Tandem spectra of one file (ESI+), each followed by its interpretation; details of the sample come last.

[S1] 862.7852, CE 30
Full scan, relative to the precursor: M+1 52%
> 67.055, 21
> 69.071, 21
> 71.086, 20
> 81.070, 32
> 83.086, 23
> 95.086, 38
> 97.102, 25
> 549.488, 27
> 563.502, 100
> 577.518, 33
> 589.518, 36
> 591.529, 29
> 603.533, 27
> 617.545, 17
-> Level 3: TG 51:2 | C54H100O6 | [M+NH4]+. Elutes at 16.6 min.
Annotated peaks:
- 67.055: C5H7+
- 69.071: C5H9+
- 71.086: C5H11+
- 81.070: C6H9+
- 83.086: C6H11+
- 95.086: C7H11+
- 97.102: C7H13+
- 549.488: C35H65O4+

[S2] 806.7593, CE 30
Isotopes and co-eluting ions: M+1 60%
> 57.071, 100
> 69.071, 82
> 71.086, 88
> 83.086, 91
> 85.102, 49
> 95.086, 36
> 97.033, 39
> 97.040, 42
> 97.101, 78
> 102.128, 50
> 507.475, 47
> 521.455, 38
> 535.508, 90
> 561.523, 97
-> The ion is C51H100NO5+. Likely class: Glycerolipids. Elutes at 16.6 min.
Annotated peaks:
- 57.071: C4H9+
- 69.071: C5H9+
- 71.086: C5H11+
- 83.086: C6H11+
- 85.102: C6H13+
- 95.086: C7H11+
- 97.101: C7H13+

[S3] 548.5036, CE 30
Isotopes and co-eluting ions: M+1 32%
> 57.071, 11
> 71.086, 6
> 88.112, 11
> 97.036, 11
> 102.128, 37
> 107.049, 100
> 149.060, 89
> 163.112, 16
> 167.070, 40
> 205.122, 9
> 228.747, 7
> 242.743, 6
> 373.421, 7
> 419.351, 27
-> The ion is C35H66NO3+. Likely class: Fatty Acyls. Elutes at 16.6 min.
Annotated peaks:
- 57.071: C4H9+
- 71.086: C5H11+
- 107.049: C7H7O+
- 149.060: C9H9O2+
- 163.112: C11H15O+

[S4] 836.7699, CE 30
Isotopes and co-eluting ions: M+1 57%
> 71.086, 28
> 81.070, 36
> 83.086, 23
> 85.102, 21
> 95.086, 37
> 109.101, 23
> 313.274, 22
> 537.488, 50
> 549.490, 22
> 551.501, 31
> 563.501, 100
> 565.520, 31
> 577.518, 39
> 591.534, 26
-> [M+NH4]+ of TG 49:1, C52H98O6 (rule-based lipid annotation). Elutes at 16.7 min.
Annotated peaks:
- 71.086: C5H11+
- 81.070: C6H9+
- 83.086: C6H11+
- 85.102: C6H13+
- 95.086: C7H11+
- 109.101: C8H13+
- 313.274: C19H37O3+
- 537.488: C34H65O4+
- 549.490: C35H65O4+
- 565.520: C36H69O4+

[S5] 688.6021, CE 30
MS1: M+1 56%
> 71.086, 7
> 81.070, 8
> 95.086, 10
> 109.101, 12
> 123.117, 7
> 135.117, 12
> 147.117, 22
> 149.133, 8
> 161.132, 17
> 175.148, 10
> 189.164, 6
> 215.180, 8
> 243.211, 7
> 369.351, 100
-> Lipid: CE 20:5 (C47H74O2, [M+NH4]+). Elutes at 16.7 min.
Annotated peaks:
- 71.086: C5H11+
- 81.070: C6H9+
- 95.086: C7H11+
- 109.101: C8H13+
- 123.117: C9H15+
- 135.117: C10H15+
- 147.117: C11H15+
- 149.133: C11H17+
- 161.132: C12H17+
- 175.148: C13H19+
- 189.164: C14H21+
- 215.180: C16H23+
- 243.211: C18H27+

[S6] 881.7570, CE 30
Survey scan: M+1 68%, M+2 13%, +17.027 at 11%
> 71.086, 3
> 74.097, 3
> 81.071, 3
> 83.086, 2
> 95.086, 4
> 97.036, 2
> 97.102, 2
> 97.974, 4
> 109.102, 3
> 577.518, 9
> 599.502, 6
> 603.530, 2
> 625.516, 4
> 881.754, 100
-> Best ion formula, uncertain: C55H102NaO6+. Elutes at 16.8 min.
Annotated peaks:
- 71.086: C5H11+
- 81.071: C6H9+
- 83.086: C6H11+
- 95.086: C7H11+
- 97.102: C7H13+
- 109.102: C8H13+
- 577.518: C35H70NaO4+
- 599.502: C37H68NaO4+
- 881.754: C55H102NaO6+ precursor

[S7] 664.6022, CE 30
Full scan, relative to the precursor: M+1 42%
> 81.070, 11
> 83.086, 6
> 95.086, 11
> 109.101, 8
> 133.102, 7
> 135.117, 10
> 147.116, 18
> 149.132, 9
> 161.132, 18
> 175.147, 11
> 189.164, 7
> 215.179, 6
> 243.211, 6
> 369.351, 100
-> Lipid: CE 18:3 (C45H74O2, [M+NH4]+). Elutes at 16.8 min.
Annotated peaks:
- 81.070: C6H9+
- 83.086: C6H11+
- 95.086: C7H11+
- 109.101: C8H13+
- 133.102: C10H13+
- 135.117: C10H15+
- 147.116: C11H15+
- 149.132: C11H17+
- 161.132: C12H17+
- 189.164: C14H21+
- 215.179: C16H23+
- 243.211: C18H27+

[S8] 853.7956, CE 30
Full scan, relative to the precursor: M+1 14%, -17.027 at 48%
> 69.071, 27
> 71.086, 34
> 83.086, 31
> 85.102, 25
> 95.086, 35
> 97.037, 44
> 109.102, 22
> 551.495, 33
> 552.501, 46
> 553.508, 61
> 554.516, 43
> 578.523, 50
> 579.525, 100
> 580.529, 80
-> The ion is C52H105N2O6+. Another ion of the same compound would help confirm this. Elutes at 16.8 min.
Annotated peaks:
- 69.071: C5H9+
- 71.086: C5H11+
- 83.086: C6H11+
- 85.102: C6H13+
- 95.086: C7H11+
- 109.102: C8H13+
- 552.501: C34H66NO4+
- 554.516: C34H68NO4+

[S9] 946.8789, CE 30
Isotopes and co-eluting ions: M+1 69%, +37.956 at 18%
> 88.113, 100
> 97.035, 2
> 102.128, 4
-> The ion is C60H116NO6+. Likely class: Glycerolipids. Elutes at 16.8 min.

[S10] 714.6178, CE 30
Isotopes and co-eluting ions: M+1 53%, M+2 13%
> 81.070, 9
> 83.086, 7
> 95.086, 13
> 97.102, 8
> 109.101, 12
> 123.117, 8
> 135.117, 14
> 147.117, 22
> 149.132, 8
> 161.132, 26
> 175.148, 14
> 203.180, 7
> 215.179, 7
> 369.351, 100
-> Level 3: CE 22:6 | C49H76O2 | [M+NH4]+. Elutes at 16.8 min.
Annotated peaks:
- 81.070: C6H9+
- 83.086: C6H11+
- 95.086: C7H11+
- 97.102: C7H13+
- 109.101: C8H13+
- 123.117: C9H15+
- 135.117: C10H15+
- 147.117: C11H15+
- 149.132: C11H17+
- 161.132: C12H17+
- 175.148: C13H19+
- 203.180: C15H23+
- 215.179: C16H23+

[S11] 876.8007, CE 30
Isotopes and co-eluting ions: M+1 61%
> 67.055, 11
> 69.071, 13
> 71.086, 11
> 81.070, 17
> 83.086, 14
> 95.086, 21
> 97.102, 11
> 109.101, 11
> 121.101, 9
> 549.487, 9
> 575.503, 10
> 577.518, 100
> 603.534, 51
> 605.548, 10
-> Level 3: TG 52:2 | C55H102O6 | [M+NH4]+. Elutes at 16.9 min.
Annotated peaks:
- 67.055: C5H7+
- 69.071: C5H9+
- 71.086: C5H11+
- 81.070: C6H9+
- 83.086: C6H11+
- 95.086: C7H11+
- 97.102: C7H13+
- 109.101: C8H13+
- 121.101: C9H13+
- 575.503: C37H67O4+

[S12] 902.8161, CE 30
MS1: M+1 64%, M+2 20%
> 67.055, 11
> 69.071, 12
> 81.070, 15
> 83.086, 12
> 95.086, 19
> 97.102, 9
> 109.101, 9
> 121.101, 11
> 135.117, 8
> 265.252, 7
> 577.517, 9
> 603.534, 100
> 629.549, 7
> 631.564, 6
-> Lipid: TG 54:3 (C57H104O6, [M+NH4]+). Sum composition; the individual chains are not resolved. Elutes at 17.0 min.
Annotated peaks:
- 67.055: C5H7+
- 69.071: C5H9+
- 81.070: C6H9+
- 83.086: C6H11+
- 95.086: C7H11+
- 97.102: C7H13+
- 109.101: C8H13+
- 121.101: C9H13+
- 135.117: C10H15+

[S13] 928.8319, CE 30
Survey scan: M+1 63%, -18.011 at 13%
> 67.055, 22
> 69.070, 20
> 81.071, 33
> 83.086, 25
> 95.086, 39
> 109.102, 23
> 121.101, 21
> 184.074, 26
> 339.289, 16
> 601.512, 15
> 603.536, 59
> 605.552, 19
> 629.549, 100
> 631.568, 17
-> [M+NH4]+ of TG 56:4, C59H106O6 (rule-based lipid annotation). Elutes at 17.0 min.
Annotated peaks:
- 67.055: C5H7+
- 69.070: C5H9+
- 81.071: C6H9+
- 83.086: C6H11+
- 95.086: C7H11+
- 109.102: C8H13+
- 121.101: C9H13+
- 603.536: C39H71O4+
- 605.552: C39H73O4+
- 631.568: C41H75O4+

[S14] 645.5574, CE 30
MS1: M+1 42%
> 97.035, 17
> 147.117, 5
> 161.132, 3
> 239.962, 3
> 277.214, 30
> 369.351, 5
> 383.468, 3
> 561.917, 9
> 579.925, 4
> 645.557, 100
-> Lipid CE 16:1 (C43H74O2, [M+Na]+); chains and positions are not fixed. Another ion of the same compound would help confirm this. Elutes at 17.0 min.
Annotated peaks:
- 147.117: C11H15+
- 161.132: C12H17+
- 277.214: C16H30NaO2+
- 645.557: C43H74NaO2+ precursor

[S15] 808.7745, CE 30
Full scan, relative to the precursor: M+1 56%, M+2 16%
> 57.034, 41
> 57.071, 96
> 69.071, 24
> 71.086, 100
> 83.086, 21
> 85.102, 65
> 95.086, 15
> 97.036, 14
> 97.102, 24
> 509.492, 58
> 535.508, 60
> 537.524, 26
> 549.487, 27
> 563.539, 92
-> Likely formula C51H98O5 ([M+NH4]+, ion C51H102NO5+). Likely class: Glycerolipids. Elutes at 17.1 min.
Annotated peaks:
- 57.034: C3H5O+
- 57.071: C4H9+
- 69.071: C5H9+
- 71.086: C5H11+
- 83.086: C6H11+
- 85.102: C6H13+
- 95.086: C7H11+
- 97.102: C7H13+
- 535.508: C35H67O3+
- 537.524: C35H69O3+

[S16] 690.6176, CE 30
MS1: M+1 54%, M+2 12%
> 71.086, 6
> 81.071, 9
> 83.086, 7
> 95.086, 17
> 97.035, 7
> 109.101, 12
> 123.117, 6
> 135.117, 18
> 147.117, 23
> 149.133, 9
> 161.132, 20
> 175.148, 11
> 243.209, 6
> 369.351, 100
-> Lipid: CE 20:4 (C47H76O2, [M+NH4]+). The chain is known only by its carbons and double bonds. Elutes at 17.1 min.
Annotated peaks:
- 71.086: C5H11+
- 81.071: C6H9+
- 83.086: C6H11+
- 95.086: C7H11+
- 109.101: C8H13+
- 123.117: C9H15+
- 135.117: C10H15+
- 147.117: C11H15+
- 149.133: C11H17+
- 161.132: C12H17+
- 175.148: C13H19+

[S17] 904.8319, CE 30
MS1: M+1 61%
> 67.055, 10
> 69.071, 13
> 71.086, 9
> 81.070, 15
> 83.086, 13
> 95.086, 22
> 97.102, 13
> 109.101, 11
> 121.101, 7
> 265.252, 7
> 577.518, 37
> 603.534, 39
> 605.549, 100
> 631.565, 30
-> Lipid: TG 54:2 (C57H106O6, [M+NH4]+). Elutes at 17.1 min.
Annotated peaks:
- 67.055: C5H7+
- 69.071: C5H9+
- 71.086: C5H11+
- 81.070: C6H9+
- 83.086: C6H11+
- 95.086: C7H11+
- 97.102: C7H13+
- 109.101: C8H13+
- 121.101: C9H13+

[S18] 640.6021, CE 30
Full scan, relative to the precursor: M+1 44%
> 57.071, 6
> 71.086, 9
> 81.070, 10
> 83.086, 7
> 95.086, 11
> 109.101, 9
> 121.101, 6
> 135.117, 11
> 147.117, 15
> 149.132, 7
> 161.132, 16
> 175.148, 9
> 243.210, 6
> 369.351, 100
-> Level 3: CE 16:1 | C43H74O2 | [M+NH4]+. The chain is known only by its carbons and double bonds. Elutes at 17.2 min.
Annotated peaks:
- 57.071: C4H9+
- 71.086: C5H11+
- 81.070: C6H9+
- 83.086: C6H11+
- 95.086: C7H11+
- 109.101: C8H13+
- 121.101: C9H13+
- 135.117: C10H15+
- 147.117: C11H15+
- 149.132: C11H17+
- 161.132: C12H17+
- 175.148: C13H19+

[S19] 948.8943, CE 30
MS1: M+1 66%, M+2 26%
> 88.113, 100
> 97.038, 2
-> The ion is C60H118NO6+. Likely class: Glycerolipids. Elutes at 17.2 min.

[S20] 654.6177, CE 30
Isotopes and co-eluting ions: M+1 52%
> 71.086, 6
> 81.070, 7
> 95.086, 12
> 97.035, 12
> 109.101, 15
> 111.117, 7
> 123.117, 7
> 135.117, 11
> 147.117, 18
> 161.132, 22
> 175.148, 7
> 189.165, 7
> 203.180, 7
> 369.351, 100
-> Fragments are those of a cholesteryl ester. Mass fits CE 17:1, C44H76O2, as [M+NH4]+. The chain is known only by its carbons and double bonds. Elutes at 17.2 min.
Annotated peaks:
- 71.086: C5H11+
- 81.070: C6H9+
- 95.086: C7H11+
- 109.101: C8H13+
- 111.117: C8H15+
- 123.117: C9H15+
- 135.117: C10H15+
- 147.117: C11H15+
- 161.132: C12H17+
- 175.148: C13H19+
- 189.165: C14H21+
- 203.180: C15H23+

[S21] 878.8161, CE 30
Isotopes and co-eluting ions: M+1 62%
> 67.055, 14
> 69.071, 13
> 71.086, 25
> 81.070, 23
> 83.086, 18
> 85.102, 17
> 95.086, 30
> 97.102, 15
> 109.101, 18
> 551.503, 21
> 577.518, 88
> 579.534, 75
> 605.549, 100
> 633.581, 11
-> Lipid: TG 52:1 (C55H104O6, [M+NH4]+). Elutes at 17.2 min.
Annotated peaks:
- 67.055: C5H7+
- 69.071: C5H9+
- 71.086: C5H11+
- 81.070: C6H9+
- 83.086: C6H11+
- 85.102: C6H13+
- 95.086: C7H11+
- 97.102: C7H13+
- 109.101: C8H13+

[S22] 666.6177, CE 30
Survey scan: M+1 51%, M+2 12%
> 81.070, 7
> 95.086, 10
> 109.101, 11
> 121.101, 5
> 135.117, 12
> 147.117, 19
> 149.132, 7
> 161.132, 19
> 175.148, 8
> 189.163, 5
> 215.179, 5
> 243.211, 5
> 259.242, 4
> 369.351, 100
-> Fragments are those of a cholesteryl ester. Mass fits CE 18:2, C45H76O2, as [M+NH4]+. Elutes at 17.2 min.
Annotated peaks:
- 81.070: C6H9+
- 95.086: C7H11+
- 109.101: C8H13+
- 121.101: C9H13+
- 135.117: C10H15+
- 147.117: C11H15+
- 149.132: C11H17+
- 161.132: C12H17+
- 175.148: C13H19+
- 243.211: C18H27+
- 259.242: C19H31+

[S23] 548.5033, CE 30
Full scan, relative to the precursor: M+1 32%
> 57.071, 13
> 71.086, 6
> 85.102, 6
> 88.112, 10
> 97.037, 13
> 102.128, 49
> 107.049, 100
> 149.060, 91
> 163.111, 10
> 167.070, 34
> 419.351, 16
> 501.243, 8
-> The ion is C35H66NO3+. Likely class: Fatty Acyls. Elutes at 17.3 min.
Annotated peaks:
- 57.071: C4H9+
- 71.086: C5H11+
- 85.102: C6H13+
- 107.049: C7H7O+
- 149.060: C9H9O2+

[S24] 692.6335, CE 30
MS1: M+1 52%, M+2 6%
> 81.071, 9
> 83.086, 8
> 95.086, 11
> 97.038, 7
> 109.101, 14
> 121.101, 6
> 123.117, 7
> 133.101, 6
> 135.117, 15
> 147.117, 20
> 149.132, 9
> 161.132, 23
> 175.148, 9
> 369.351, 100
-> [M+NH4]+ of CE 20:3, C47H78O2 (rule-based lipid annotation). Elutes at 17.3 min.
Annotated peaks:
- 81.071: C6H9+
- 83.086: C6H11+
- 95.086: C7H11+
- 109.101: C8H13+
- 121.101: C9H13+
- 123.117: C9H15+
- 133.101: C10H13+
- 135.117: C10H15+
- 147.117: C11H15+
- 149.132: C11H17+
- 161.132: C12H17+
- 175.148: C13H19+

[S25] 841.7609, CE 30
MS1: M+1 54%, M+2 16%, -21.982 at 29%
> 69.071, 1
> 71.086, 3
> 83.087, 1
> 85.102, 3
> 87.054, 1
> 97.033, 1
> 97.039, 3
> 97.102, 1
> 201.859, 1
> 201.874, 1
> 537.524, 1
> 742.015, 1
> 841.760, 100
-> Best ion formula, uncertain: C53H102NaO5+. Elutes at 17.3 min.
Annotated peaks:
- 69.071: C5H9+
- 71.086: C5H11+
- 83.087: C6H11+
- 85.102: C6H13+
- 97.102: C7H13+
- 537.524: C35H69O3+
- 841.760: C53H102NaO5+ precursor

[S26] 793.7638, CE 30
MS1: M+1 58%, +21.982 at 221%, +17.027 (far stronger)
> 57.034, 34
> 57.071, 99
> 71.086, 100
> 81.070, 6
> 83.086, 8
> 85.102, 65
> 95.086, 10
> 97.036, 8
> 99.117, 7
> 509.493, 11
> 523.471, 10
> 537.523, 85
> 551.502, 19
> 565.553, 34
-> Likely formula C51H100O5 ([M+H]+, ion C51H101O5+). Likely class: Glycerolipids. Elutes at 17.3 min.
Annotated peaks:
- 57.034: C3H5O+
- 57.071: C4H9+
- 71.086: C5H11+
- 81.070: C6H9+
- 83.086: C6H11+
- 85.102: C6H13+
- 95.086: C7H11+
- 99.117: C7H15+
- 509.493: C33H65O3+

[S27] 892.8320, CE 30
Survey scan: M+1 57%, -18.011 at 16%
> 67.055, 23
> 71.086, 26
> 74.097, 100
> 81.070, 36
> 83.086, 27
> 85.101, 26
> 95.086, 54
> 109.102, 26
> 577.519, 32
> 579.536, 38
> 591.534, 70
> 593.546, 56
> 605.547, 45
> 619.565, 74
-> The ion is C56H110NO6+. Likely class: Glycerolipids. Elutes at 17.4 min.
Annotated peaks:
- 67.055: C5H7+
- 71.086: C5H11+
- 81.070: C6H9+
- 83.086: C6H11+
- 85.101: C6H13+
- 95.086: C7H11+
- 109.102: C8H13+
- 577.519: C37H69O4+
- 579.536: C37H71O4+

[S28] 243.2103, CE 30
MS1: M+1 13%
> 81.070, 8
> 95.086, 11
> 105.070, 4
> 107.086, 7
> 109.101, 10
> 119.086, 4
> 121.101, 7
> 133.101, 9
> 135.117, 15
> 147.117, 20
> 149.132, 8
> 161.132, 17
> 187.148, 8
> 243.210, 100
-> The ion is C18H27+. Elutes at 17.5 min.
Annotated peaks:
- 81.070: C6H9+
- 95.086: C7H11+
- 105.070: C8H9+
- 107.086: C8H11+
- 109.101: C8H13+
- 119.086: C9H11+
- 121.101: C9H13+
- 133.101: C10H13+
- 135.117: C10H15+
- 147.117: C11H15+ (C7H12 lost)
- 149.132: C11H17+ (C7H10 lost)
- 161.132: C12H17+ (C6H10 lost)
- 187.148: C14H19+ (C4H8 lost)
- 243.210: C18H27+ precursor

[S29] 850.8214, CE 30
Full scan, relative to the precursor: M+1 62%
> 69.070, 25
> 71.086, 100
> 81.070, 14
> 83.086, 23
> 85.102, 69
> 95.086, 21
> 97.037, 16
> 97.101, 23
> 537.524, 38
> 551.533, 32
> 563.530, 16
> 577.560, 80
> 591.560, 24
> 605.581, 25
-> The ion is C54H108NO5+. Likely class: Glycerolipids. Elutes at 17.5 min.
Annotated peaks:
- 69.070: C5H9+
- 71.086: C5H11+
- 81.070: C6H9+
- 83.086: C6H11+
- 85.102: C6H13+
- 95.086: C7H11+
- 97.101: C7H13+
- 537.524: C35H69O3+

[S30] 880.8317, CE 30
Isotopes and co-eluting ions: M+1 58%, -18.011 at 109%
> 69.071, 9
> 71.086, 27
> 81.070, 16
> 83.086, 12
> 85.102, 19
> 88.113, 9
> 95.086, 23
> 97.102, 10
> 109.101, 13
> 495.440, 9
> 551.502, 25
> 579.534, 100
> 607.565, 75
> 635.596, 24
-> [M+NH4]+ of TG 52:0, C55H106O6 (rule-based lipid annotation). Elutes at 17.6 min.
Annotated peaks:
- 69.071: C5H9+
- 71.086: C5H11+
- 81.070: C6H9+
- 83.086: C6H11+
- 85.102: C6H13+
- 88.113: C5H14N+
- 95.086: C7H11+
- 97.102: C7H13+
- 109.101: C8H13+

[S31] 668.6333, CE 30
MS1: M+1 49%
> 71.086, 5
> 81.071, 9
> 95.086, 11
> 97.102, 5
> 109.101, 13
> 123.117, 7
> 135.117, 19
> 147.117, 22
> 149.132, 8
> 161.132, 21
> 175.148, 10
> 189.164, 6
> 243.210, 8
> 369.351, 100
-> Fragments are those of a cholesteryl ester. Mass fits CE 18:1, C45H78O2, as [M+NH4]+. Double-bond position and branching are not determined. Elutes at 17.6 min.
Annotated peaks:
- 71.086: C5H11+
- 81.071: C6H9+
- 95.086: C7H11+
- 97.102: C7H13+
- 109.101: C8H13+
- 123.117: C9H15+
- 135.117: C10H15+
- 147.117: C11H15+
- 149.132: C11H17+
- 161.132: C12H17+
- 175.148: C13H19+
- 189.164: C14H21+
- 243.210: C18H27+

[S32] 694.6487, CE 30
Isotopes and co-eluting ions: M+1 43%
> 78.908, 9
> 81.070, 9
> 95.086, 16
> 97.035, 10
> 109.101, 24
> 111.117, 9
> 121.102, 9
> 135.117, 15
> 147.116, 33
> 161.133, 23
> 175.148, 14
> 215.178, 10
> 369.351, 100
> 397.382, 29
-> cholesteryl ester; CE 20:2; C47H80O2; [M+NH4]+. Double-bond position and branching are not determined. Elutes at 17.6 min.
Annotated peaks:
- 81.070: C6H9+
- 95.086: C7H11+
- 109.101: C8H13+
- 111.117: C8H15+
- 121.102: C9H13+
- 135.117: C10H15+
- 147.116: C11H15+
- 161.133: C12H17+
- 175.148: C13H19+

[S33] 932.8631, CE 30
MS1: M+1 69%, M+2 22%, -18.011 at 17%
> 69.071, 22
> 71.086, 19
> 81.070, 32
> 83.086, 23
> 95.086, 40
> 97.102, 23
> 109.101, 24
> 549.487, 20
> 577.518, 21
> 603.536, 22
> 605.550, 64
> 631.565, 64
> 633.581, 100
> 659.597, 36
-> triacylglycerol; TG 56:2; C59H110O6; [M+NH4]+. Elutes at 17.7 min.
Annotated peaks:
- 69.071: C5H9+
- 71.086: C5H11+
- 81.070: C6H9+
- 83.086: C6H11+
- 95.086: C7H11+
- 97.102: C7H13+
- 109.101: C8H13+
- 603.536: C39H71O4+

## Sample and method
Species: Mus musculus
MS platform: Thermo Q Exactive Plus Orbitrap
Material: Neuro2A cells
Strain: N2A Piezo1 knockout cell line
Method: positive ionization, reversed phase lipidomics
Time: 48 hours after transfection
Run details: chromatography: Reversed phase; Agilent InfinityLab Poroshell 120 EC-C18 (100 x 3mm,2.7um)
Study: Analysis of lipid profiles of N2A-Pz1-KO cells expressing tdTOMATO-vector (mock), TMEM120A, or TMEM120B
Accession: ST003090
